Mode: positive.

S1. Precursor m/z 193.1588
{"mz": [133.1014,105.0704,119.0859,175.1482,193.1590,147.1168,95.0860,133.0652,91.0548,175.1119], "rel": [100.0,67.0,63.8,59.6,57.7,47.1,47.0,34.5,34.0,31.9], "assignment": ["","C8H9+ loss of C5H12O","C9H11+ loss of C4H10O","C13H19+ loss of H2O","C13H21O+ (precursor)","C11H15+ loss of C2H6O","C7H11+ loss of C6H10O","","C7H7+ loss of C6H14O",""]}
What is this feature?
The ion is C13H21O+. May be an in-source fragment. (p = 1.00). Retention time: 9.4 min.

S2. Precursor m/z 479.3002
{"mz": [109.1016,145.1012,81.0706,479.2993,107.0859,95.0861,93.0705,119.0857,121.1016,133.1013], "rel": [100.0,50.1,49.8,47.6,46.2,43.8,43.1,42.5,41.3,38.8], "assignment": ["C8H13+","C11H13+","C6H9+","C27H43O7+ (precursor)","C8H11+","C7H11+","C7H9+","C9H11+","C9H13+",""]}
What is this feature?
The ion is C27H43O7+. (p = 1.00). Retention time: 10.3 min.

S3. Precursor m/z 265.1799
{"mz": [191.1068,265.1810,135.0806,177.1274,149.0962,233.1535,145.1013,187.1482,205.1228,107.0859], "rel": [100.0,53.4,47.9,46.1,40.1,38.9,29.2,28.5,26.5,26.4], "assignment": ["C12H15O2+ loss of C4H10O","C16H25O3+ (precursor)","C9H11O+ loss of C7H14O2","C12H17O+ loss of C4H8O2","C10H13O+ loss of C6H12O2","","C11H13+ loss of C5H12O3","","C13H17O2+ loss of C3H8O","C8H11+ loss of C8H14O3"]}
What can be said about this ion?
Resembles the [M+H-H2O]+ spectrum of Walleminone (C=C1CC(O)C(O)C(C)C(=O)CC2C1CC2(C)C, m/z 235.1693); the precursor differs by +CH2O. That gives C16H25O3+. Treat the relationship as a lead only. Retention time: 9.6 min.

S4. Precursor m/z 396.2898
{"mz": [96.0813,136.0758,94.0656,378.2791,93.0704,121.1014,121.0650,188.1070,108.0812,119.0857], "rel": [100.0,70.3,41.8,39.4,33.9,30.2,29.5,27.8,20.4,18.9], "assignment": ["C6H10N+","C8H10NO+","C6H8N+","C26H36NO+ loss of H2O","C7H9+","C9H13+","C8H9O+","C12H14NO+","C7H10N+","C9H11+"]}
What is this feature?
The ion is C26H38NO2+. (p = 0.99). Retention time: 9.8 min.

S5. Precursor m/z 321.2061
{"mz": [289.1801,229.1585,321.2062,271.1697,261.1853,107.0860,133.1014,303.1956,119.0857,289.1441], "rel": [100.0,96.1,82.5,82.2,78.0,75.2,73.6,73.2,69.5,67.2], "assignment": ["C18H25O3+ loss of CH4O","C16H21O+ loss of C3H8O3","C19H29O4+ (precursor)","C18H23O2+ loss of CH6O2","C17H25O2+ loss of C2H4O2","C8H11+","","C19H27O3+ loss of H2O","C9H11+",""]}
Identity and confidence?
The ion is C19H29O4+. (p = 1.00). Retention time: 9.6 min.

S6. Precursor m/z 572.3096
{"mz": [237.2214,311.2581,219.2108,121.1015,135.1169,81.0705,329.2689,95.0861,116.0710,91.0548], "rel": [100.0,94.5,68.8,43.4,41.2,30.7,28.7,25.7,23.9,22.4], "assignment": ["C16H29O+","C19H35O3+","C16H27+","C9H13+","C10H15+","C6H9+","C19H37O4+","C7H11+","","C7H7+"]}
What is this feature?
The ion is C25H50NO11S+. (p = 0.99). Retention time: 9.9 min.

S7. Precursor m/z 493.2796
{"mz": [109.1015,142.1228,95.0497,107.0860,95.0861,105.0705,119.0857,133.1013,81.0705,121.1015], "rel": [100.0,80.3,71.8,70.7,68.7,66.4,62.1,61.9,61.3,56.2], "assignment": ["C8H13+","","C6H7O+","C8H11+","C7H11+","C8H9+","C9H11+","","C6H9+","C9H13+"]}
What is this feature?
The ion is C27H41O8+. (p = 0.98). Retention time: 9.7 min.

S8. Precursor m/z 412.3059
{"mz": [131.0857,143.0857,117.0702,145.1013,157.1012,129.0701,91.0548,197.1327,223.1484,119.0859], "rel": [100.0,80.3,77.6,59.4,56.5,54.5,52.5,49.3,47.9,46.5], "assignment": ["C10H11+","C11H11+","C9H9+","C11H13+","C12H13+","C10H9+","C7H7+","C15H17+","C17H19+ loss of C6H23NO5","C9H11+"]}
Best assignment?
The ion is C23H42NO5+. (p = 0.97). Retention time: 10.4 min.

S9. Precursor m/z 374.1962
{"mz": [145.1012,82.0657,212.1645,374.1971,107.0859,338.2859,93.0705,163.1119,212.0919,119.0857], "rel": [100.0,85.9,58.9,51.0,49.4,47.6,46.2,39.6,39.0,34.1], "assignment": ["C11H13+","C5H8N+","C12H22NO2+ loss of C9H6O3","C21H28NO5+ (precursor)","C8H11+","","C7H9+","C11H15O+","C10H14NO4+ loss of C11H14O","C9H11+"]}
Which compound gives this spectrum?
The ion is C21H28NO5+. (p = 0.99). Retention time: 9.8 min.

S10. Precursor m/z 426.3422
{"mz": [89.0603,133.0861,409.3159,85.1018,283.1752,177.1124,215.2006,377.1960,119.0860,317.1750], "rel": [100.0,48.6,19.0,18.9,15.7,13.4,8.4,4.9,3.9,3.7], "assignment": ["C4H9O2+","","C21H45O7+ loss of NH3","C6H13+","C12H27O7+ loss of C9H21N","C8H17O4+","C13H27O2+","","",""]}
What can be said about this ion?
Ion C21H48NO7+, likely [M+NH4]+ of C21H44O7; structure open. (p = 0.97). Retention time: 10.0 min.
Candidates for C21H44O7 [M+NH4]+, with the chance of each: CCCCCCCCCOCCOCCOCCOCCOCCOCCO, p=0.49 | other, p=0.51

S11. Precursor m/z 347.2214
{"mz": [315.1960,347.2226,252.2042,297.1855,119.0859,81.0705,95.0860,121.1015,269.1901,109.1014], "rel": [100.0,98.1,64.0,60.9,54.0,50.9,50.9,48.0,44.9,43.8], "assignment": ["C20H27O3+ loss of CH4O","C21H31O4+ (precursor)","","C20H25O2+ loss of CH6O2","C9H11+","C6H9+","C7H11+","C9H13+","C19H25O+ loss of C2H6O3","C8H13+"]}
Identity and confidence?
The ion is C21H31O4+. (p = 1.00). Retention time: 10.2 min.

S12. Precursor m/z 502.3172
{"mz": [110.0968,484.3062,502.3177,133.1013,213.1640,93.0705,147.1169,91.0547,81.0706,231.1745], "rel": [100.0,55.4,47.2,9.4,9.2,8.3,7.3,6.5,6.0,5.8], "assignment": ["C7H12N+","C29H42NO5+ loss of H2O","C29H44NO6+ (precursor)","","C16H21+","C7H9+","C11H15+","C7H7+","C6H9+","C16H23O+"]}
What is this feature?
The ion is C29H44NO6+. (p = 0.91). Retention time: 9.3 min.

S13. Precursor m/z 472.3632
{"mz": [472.3640,236.1493,107.0860,121.1014,396.2175,422.1960,454.3527,95.0861,378.2067,93.0704], "rel": [100.0,75.5,26.1,25.3,21.1,20.0,17.2,15.8,15.2,13.7], "assignment": ["C26H50NO6+ (precursor)","C10H22NO5+","C8H11+","C9H13+","","","C26H48NO5+ loss of H2O","C7H11+","","C7H9+"]}
Which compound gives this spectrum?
Lipid: LDGTS 16:1 (C26H49NO6, [M+H]+). Retention time: 10.1 min.

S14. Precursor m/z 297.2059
{"mz": [223.1692,149.0962,123.1170,121.1015,153.0910,167.1068,219.1748,109.1016,95.0860,107.0860], "rel": [100.0,67.7,31.0,28.4,25.6,23.8,23.1,23.0,22.9,21.4], "assignment": ["C14H23O2+ loss of C3H6O2","C10H13O+ loss of C7H16O3","C9H15+ loss of C8H14O4","C9H13+ loss of C8H16O4","C9H13O2+ loss of C8H16O2","C10H15O2+ loss of C7H14O2","C15H23O+ loss of C2H6O3","C8H13+ loss of C9H16O4","C7H11+","C8H11+ loss of C9H18O4"]}
Annotation?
The ion is C17H29O4+. (p = 0.91). Retention time: 10.3 min.

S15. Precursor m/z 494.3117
{"mz": [494.3122,476.3014,116.0710,84.0440,248.1647,156.1023,124.0759,135.0807,101.0591,119.0860], "rel": [100.0,82.5,25.9,16.5,13.7,7.8,7.3,5.1,5.0,4.8], "assignment": ["C27H44NO7+ (precursor)","C27H42NO6+ loss of H2O","C5H10NO2+","C4H6NO+","C15H22NO2+","C8H14NO2+","C7H10NO+","C9H11O+","C5H9O2+","C9H11+"]}
Identity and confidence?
The ion is C27H44NO7+. (p = 1.00). Retention time: 9.3 min.

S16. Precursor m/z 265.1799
{"mz": [233.1537,205.1589,187.1482,265.1805,145.1014,177.0912,173.1327,131.0858,121.1015,95.0861], "rel": [100.0,26.3,12.8,12.2,10.4,9.5,9.2,9.0,8.8,6.8], "assignment": ["C15H21O2+ loss of CH4O","C14H21O+ loss of C2H4O2","C14H19+ loss of C2H6O3","C16H25O3+ (precursor)","C11H13+ loss of C5H12O3","C11H13O2+ loss of C5H12O","C13H17+ loss of C3H8O3","C10H11+ loss of C6H14O3","C9H13+ loss of C7H12O3","C7H11+ loss of C9H14O3"]}
Which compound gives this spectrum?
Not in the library, but it fragments like 9a-hydroxy-3,4a,5-trimethyl-5,6,7,8,8a,9-hexahydro-4H-benzo[f][1]benzofuran-2-one (CC1=C2CC3(C)C(C)CCCC3CC2(O)OC1=O) offset by +14.0157 = +CH2. Ion C16H25O3+, neutral C16H24O3. The formula is firmer than the structure. Retention time: 10.2 min.

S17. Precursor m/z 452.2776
{"mz": [311.2583,414.3372,121.1016,95.0861,107.0860,403.2141,81.0706,109.1016,135.1170,93.0705], "rel": [100.0,66.5,19.4,16.3,15.7,14.9,14.6,11.6,11.4,11.1], "assignment": ["C19H35O3+ loss of C2H8NO4P","","C9H13+","C7H11+","C8H11+","","C6H9+","C8H13+","C10H15+","C7H9+"]}
Best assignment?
[M+H]+ of LPE 16:1, C21H42NO7P (rule-based lipid annotation). Retention time: 9.8 min.

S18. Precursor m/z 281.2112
{"mz": [281.2118,115.0393,133.1013,119.0858,149.0962,163.0388,107.0860,147.1168,175.1119,249.1485], "rel": [100.0,80.7,66.9,59.6,55.7,49.9,49.1,45.3,45.3,44.2], "assignment": ["C17H29O3+ (precursor)","C5H7O3+ loss of C12H22","","C9H11+ loss of C8H18O3","C10H13O+ loss of C7H16O2","","C8H11+ loss of C9H18O3","C11H15+ loss of C6H14O3","",""]}
Identity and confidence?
The ion is C17H29O3+. (p = 1.00). Retention time: 9.8 min.

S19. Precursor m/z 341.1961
{"mz": [267.1227,107.0496,149.0599,323.1861,163.1119,235.0962,83.0498,101.0601,291.1594,263.1650], "rel": [100.0,35.3,32.2,23.4,21.8,14.2,10.5,9.8,8.2,8.1], "assignment": ["C14H19O5+ loss of C4H10O","C7H7O+","C9H9O2+ loss of C9H20O4","C18H27O5+ loss of H2O","C11H15O+ loss of C7H14O5","","C5H7O+","C5H9O2+","C17H23O4+ loss of CH6O2","C16H23O3+ loss of C2H6O3"]}
Annotation?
The ion is C18H29O6+. (p = 0.98). Retention time: 9.3 min.

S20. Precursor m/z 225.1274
{"mz": [225.1282,207.1170,192.0934,195.1170,210.1040,169.1012,197.1327,182.1094,133.1012,183.1166], "rel": [100.0,69.0,54.1,18.2,16.5,13.0,11.2,2.8,2.1,2.0], "assignment": ["C16H17O+ (precursor)","C16H15+ loss of H2O","C15H12+•","C15H15+ loss of CH2O","C15H14O+•","C13H13+ loss of C3H4O","C15H17+ loss of CO","","",""]}
Which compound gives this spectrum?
The ion is C16H17O+. (p = 0.99). Retention time: 9.7 min.

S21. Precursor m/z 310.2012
{"mz": [265.1800,191.1069,149.0963,293.1751,233.1538,261.1486,275.1644,247.1692,163.1120,133.1014], "rel": [100.0,21.5,13.0,8.8,6.2,5.3,4.6,4.3,4.1,3.8], "assignment": ["C16H25O3+ loss of CH3NO","C12H15O2+ loss of C5H13NO2","C10H13O+ loss of C7H15NO3","C17H25O4+ loss of NH3","C15H21O2+ loss of C2H7NO2","C16H21O3+ loss of CH7NO","C17H23O3+ loss of H2O + NH3","C16H23O2+ loss of CH5NO2","C11H15O+ loss of C6H13NO3",""]}
Annotation?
The ion is C17H28NO4+. (p = 0.99). Retention time: 9.5 min.

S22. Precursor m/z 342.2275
{"mz": [279.1955,275.1642,293.1747,229.1588,325.2010,149.0962,247.1693,311.1851,257.1536,191.1067], "rel": [100.0,91.2,60.5,50.8,42.4,35.4,32.9,22.7,22.5,20.0], "assignment": ["C17H27O3+ loss of CH5NO2","C17H23O3+ loss of CH9NO2","C17H25O4+ loss of CH7NO","C16H21O+ loss of C2H11NO4","C18H29O5+ loss of NH3","C10H13O+ loss of C8H19NO4","C16H23O2+ loss of C2H9NO3","","C17H21O2+ loss of CH11NO3",""]}
Which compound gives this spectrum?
The ion is C18H32NO5+. (p = 1.00). Retention time: 10.0 min.

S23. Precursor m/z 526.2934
{"mz": [102.0555,385.2740,91.0548,93.0704,79.0549,81.0705,119.0858,95.0861,105.0703,131.0857], "rel": [100.0,89.1,24.5,22.0,19.1,18.2,17.6,16.9,16.3,13.5], "assignment": ["C4H8NO2+","C25H37O3+ loss of C2H8NO4P","C7H7+","C7H9+","C6H7+","C6H9+","C9H11+","C7H11+","C8H9+","C10H11+"]}
What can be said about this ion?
The ion is C27H45NO7P+. Likely class: Glycerophospholipids. (p = 1.00). Retention time: 9.9 min.

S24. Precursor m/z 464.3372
{"mz": [464.3376,112.1125,446.3267,125.0965,107.0859,95.0860,415.2143,135.0805,111.0809,83.0861], "rel": [100.0,95.9,19.7,8.2,8.1,7.8,7.1,6.6,6.4,6.3], "assignment": ["C27H46NO5+ (precursor)","C7H14N+","C27H44NO4+ loss of H2O","C8H13O+","C8H11+","C7H11+","","C9H11O+","C7H11O+","C6H11+"]}
Best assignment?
Ion formula probably C27H46NO5+. (p = 0.84). Retention time: 9.8 min.

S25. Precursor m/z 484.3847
{"mz": [89.0603,133.0860,85.1018,177.1124,95.0860,133.1010,467.3577,119.0856,327.2008,121.1014], "rel": [100.0,56.2,19.4,15.4,15.0,13.7,13.7,12.1,11.7,10.3], "assignment": ["C4H9O2+","","C6H13+","C8H17O4+","C7H11+","","C24H51O8+ loss of NH3","C9H11+","","C9H13+"]}
What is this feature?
Ion C24H54NO8+, likely [M+NH4]+ of C24H50O8; structure open. (p = 0.95). Retention time: 10.3 min.
Candidates for C24H50O8 [M+NH4]+, with the chance of each: CCCCCCCCCCOCCOCCOCCOCCOCCOCCOCCO, p=0.50 | other, p=0.50

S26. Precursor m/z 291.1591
{"mz": [291.1599,153.0548,231.1380,259.1336,273.1857,171.1171,213.1276,217.1224,199.1118,109.1018], "rel": [100.0,76.1,70.9,53.7,41.8,41.6,41.5,39.0,36.5,35.8], "assignment": ["C17H23O4+ (precursor)","C8H9O3+ loss of C9H14O","C15H19O2+ loss of C2H4O2","C16H19O3+ loss of CH4O","","C13H15+ loss of C4H8O4","C15H17O+ loss of C2H6O3","C14H17O2+ loss of C3H6O2","C14H15O+ loss of C3H8O3","C8H13+ loss of C9H10O4"]}
What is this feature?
The ion is C17H23O4+. (p = 1.00). Retention time: 9.3 min.

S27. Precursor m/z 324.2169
{"mz": [279.1955,292.1624,264.1676,263.1641,208.1049,219.1745,291.1588,207.1017,283.1895], "rel": [100.0,25.2,22.0,3.1,2.3,1.6,1.5,1.4,1.1], "assignment": ["C17H27O3+ loss of CH3NO","","","","","","","",""]}
Which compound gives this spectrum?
The ion is C18H30NO4+. (p = 0.99). Retention time: 10.1 min.

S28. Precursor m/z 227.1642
{"mz": [209.1536,139.0754,227.1637,121.1015,83.0861,149.1326,93.0704,111.0808,153.0911,181.1586], "rel": [100.0,74.9,56.0,22.5,16.6,15.4,14.5,13.5,13.3,13.2], "assignment": ["C13H21O2+ loss of H2O","C8H11O2+ loss of C5H12O","C13H23O3+ (precursor)","C9H13+ loss of C4H10O3","C6H11+ loss of C7H12O3","C11H17+ loss of C2H6O3","C7H9+ loss of C6H14O3","C7H11O+ loss of C6H12O2","C9H13O2+ loss of C4H10O","C12H21O+ loss of CH2O2"]}
Which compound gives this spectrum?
The ion is C13H23O3+. (p = 1.00). Retention time: 9.7 min.

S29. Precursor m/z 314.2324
{"mz": [297.2064,223.1694,246.1572,149.0963,81.0705,123.1170,109.1014,219.1747,121.1016,247.1691], "rel": [100.0,54.2,39.2,27.4,18.3,17.7,16.2,13.8,13.2,13.2], "assignment": ["C17H29O4+ loss of NH3","C14H23O2+ loss of C3H9NO2","","C10H13O+ loss of C7H19NO3","C6H9+","C9H15+ loss of C8H17NO4","C8H13+","C15H23O+ loss of C2H9NO3","C9H13+ loss of C8H19NO4","C16H23O2+ loss of CH9NO2"]}
Annotation?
Ion C17H32NO4+, likely [M+NH4]+ of C17H28O4; structure open. (p = 0.96). Retention time: 10.3 min.

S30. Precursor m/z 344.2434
{"mz": [281.2111,309.2060,249.1849,115.0393,263.2005,149.0962,175.1118,193.1224,129.0911,277.1798], "rel": [100.0,36.1,23.9,23.8,21.1,11.7,11.7,9.8,9.3,9.0], "assignment": ["C17H29O3+ loss of CH5NO2","C18H29O4+ loss of H2O + NH3","C16H25O2+ loss of C2H9NO3","C5H7O3+","C17H27O2+ loss of CH7NO3","C10H13O+ loss of C8H21NO4","C12H15O+ loss of C6H19NO4","","C7H13O2+","C17H25O3+ loss of CH9NO2"]}
Which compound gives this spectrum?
The ion is C18H34NO5+. (p = 1.00). Retention time: 9.7 min.

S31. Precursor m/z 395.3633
{"mz": [395.3633,197.2013,377.3528,180.1747,198.1852,121.1014,81.0705,107.0860,163.1483,95.0860], "rel": [100.0,59.1,38.7,5.4,4.6,2.1,2.0,1.9,1.9,1.8], "assignment": ["C24H47N2O2+ (precursor)","C12H25N2+ loss of C12H22O2","C24H45N2O+ loss of H2O","C12H22N+","C12H24NO+ loss of C12H23NO","","","","",""]}
Which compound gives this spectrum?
Ion formula probably C24H47N2O2+. (p = 0.78). Retention time: 10.0 min.

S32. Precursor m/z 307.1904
{"mz": [279.1955,275.1638,229.1588,247.1689,145.1015,247.1891,95.0861,191.1067,173.1327,289.1799], "rel": [100.0,12.9,10.4,7.8,7.5,7.4,7.2,7.0,6.8,6.7], "assignment": ["C17H27O3+ loss of CO","","C16H21O+ loss of C2H6O3","","C11H13+ loss of C7H14O4","","C7H11+","C12H15O2+ loss of C6H12O2","C13H17+ loss of C5H10O4","C18H25O3+ loss of H2O"]}
Which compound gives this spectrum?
The ion is C18H27O4+. (p = 1.00). Retention time: 10.1 min.

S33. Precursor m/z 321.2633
{"mz": [89.0603,219.1381,133.0862,191.1433,289.1813,195.1231,85.1018,97.0289,119.0857,107.0859], "rel": [100.0,73.2,34.9,33.3,32.0,22.1,19.3,18.2,16.3,14.4], "assignment": ["","","","","","C8H19O5+ loss of C9H18","C6H13+","C5H5O2+","C9H11+","C8H11+"]}
Which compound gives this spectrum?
The ion is C17H37O5+. This ion alone may not settle the call. (p = 0.94). Retention time: 10.0 min.

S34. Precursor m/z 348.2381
{"mz": [111.0444,161.0809,129.0548,139.1118,143.0704,129.0912,115.0756,171.1380,121.1014,95.0860], "rel": [100.0,66.4,61.8,58.9,57.9,55.3,52.4,38.7,26.6,24.6], "assignment": ["C6H7O2+","C7H13O4+ loss of C10H21NO2","C6H9O3+","C9H15O+","C7H11O3+","C7H13O2+","C6H11O2+","C10H19O2+ loss of C7H15NO4","C9H13+","C7H11+"]}
Which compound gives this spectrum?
Ion C17H34NO6+, likely [M+NH4]+ of C17H30O6; structure open. Likely class: Fatty Acyls. (p = 0.96). Retention time: 10.2 min.

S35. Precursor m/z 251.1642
{"mz": [191.1431,251.1642,219.1380,135.0806,173.1326,159.1169,107.0859,163.1118,201.1273,177.1274], "rel": [100.0,98.1,85.8,66.7,46.2,42.0,36.4,31.0,25.7,25.4], "assignment": ["C13H19O+ loss of C2H4O2","C15H23O3+ (precursor)","C14H19O2+ loss of CH4O","C9H11O+ loss of C6H12O2","C13H17+ loss of C2H6O3","C12H15+ loss of C3H8O3","C8H11+ loss of C7H12O3","","C14H17O+ loss of CH6O2","C12H17O+ loss of C3H6O2"]}
What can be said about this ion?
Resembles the [M+H]+ spectrum of Methyl jasmonate (CCC=CCC1C(=O)CCC1CC(=O)OC, m/z 225.1485); the precursor differs by +C2H2. So [M+H]+ of C15H22O3. Most simply C2H2 more (two carbons and a double bond), position undetermined. The scaffold is a hypothesis. Retention time: 9.4 min.

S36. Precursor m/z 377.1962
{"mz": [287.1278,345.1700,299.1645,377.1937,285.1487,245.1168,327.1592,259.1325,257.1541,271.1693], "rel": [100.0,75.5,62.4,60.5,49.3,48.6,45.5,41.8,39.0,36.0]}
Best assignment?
No annotation. Retention time: 9.4 min.

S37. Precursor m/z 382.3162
{"mz": [89.0603,133.0861,239.1489,365.2898,85.1018,177.1123,215.2006,151.0965,195.1226,127.1484], "rel": [100.0,58.2,30.0,29.5,18.7,10.7,6.2,4.5,3.2,2.8], "assignment": ["C4H9O2+","","C10H23O6+ loss of C9H21N","C19H41O6+ loss of NH3","C6H13+","C8H17O4+","","C6H15O4+","",""]}
Annotation?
Ion C19H44NO6+, likely [M+NH4]+ of C19H40O6; structure open. (p = 0.99). Retention time: 10.0 min.
Candidates for C19H40O6 [M+NH4]+, with the chance of each: 3,6,9,12,15-Pentaoxatetracosan-1-ol, CCCCCCCCCOCCOCCOCCOCCOCCO, p=0.30 | CC(C)CCCCCCOCCOCCOCCOCCOCCO, p=0.05 | CCCCCC(C)CCOCCOCCOCCOCCOCCO, p=0.03 | other, p=0.62

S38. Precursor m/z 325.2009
{"mz": [275.1647,149.0962,279.1969,119.0860,95.0862,229.1590,107.0861,121.1015,145.1013,252.0945], "rel": [100.0,71.1,63.9,51.5,50.2,49.1,46.6,46.0,41.2,41.0], "assignment": ["C17H23O3+ loss of CH6O2","C10H13O+ loss of C8H16O4","C17H27O3+ loss of CH2O2","C9H11+","C7H11+","C16H21O+ loss of C2H8O4","C8H11+","C9H13+","C11H13+ loss of C7H16O5",""]}
What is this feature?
The ion is C18H29O5+. (p = 1.00). Retention time: 10.0 min.

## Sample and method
Source given for the study: environmental samples
Acquired on: Q Exactive
Preparation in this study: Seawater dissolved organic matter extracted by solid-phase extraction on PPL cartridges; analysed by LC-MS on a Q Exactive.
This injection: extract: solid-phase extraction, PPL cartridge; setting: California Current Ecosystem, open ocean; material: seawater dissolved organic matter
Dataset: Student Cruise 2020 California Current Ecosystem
